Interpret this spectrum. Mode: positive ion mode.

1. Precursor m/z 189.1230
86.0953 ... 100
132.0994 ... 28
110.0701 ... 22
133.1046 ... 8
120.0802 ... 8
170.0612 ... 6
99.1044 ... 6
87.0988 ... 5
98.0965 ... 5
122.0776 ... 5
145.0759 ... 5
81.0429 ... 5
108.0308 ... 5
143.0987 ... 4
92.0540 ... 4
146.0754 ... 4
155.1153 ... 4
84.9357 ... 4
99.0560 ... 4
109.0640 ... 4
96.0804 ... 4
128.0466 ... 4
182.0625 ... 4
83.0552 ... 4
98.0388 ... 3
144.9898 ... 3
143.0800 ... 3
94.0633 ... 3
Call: Main product ions: 98.0965 C6H12N+, 86.0953 C5H12N+. C8H17N2O3+; most likely C8H16N2O3 as [M+H]+. No structure assigned. Likely class: Carboxylic acids and derivatives. Eluted at 0.6 min.
Ranked candidates for C8H16N2O3 [M+H]+: Gly-Leu, CC(C)CC(NC(=O)CN)C(=O)O, p=0.25 | 4-methyl-2-(methylcarbamoylamino)pentanoic acid, CNC(=O)NC(CC(C)C)C(=O)O, p=0.09 | Gly-Ile, CCC(C)C(NC(=O)CN)C(=O)O, p=0.04 | other, p=0.62

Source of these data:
Sample origin: Staphylococcus aureus
Instrument: impact
Time: 4.50 h
Medium: CA-MHB
Strain: D712
Method: positive polarity, MS2
Project: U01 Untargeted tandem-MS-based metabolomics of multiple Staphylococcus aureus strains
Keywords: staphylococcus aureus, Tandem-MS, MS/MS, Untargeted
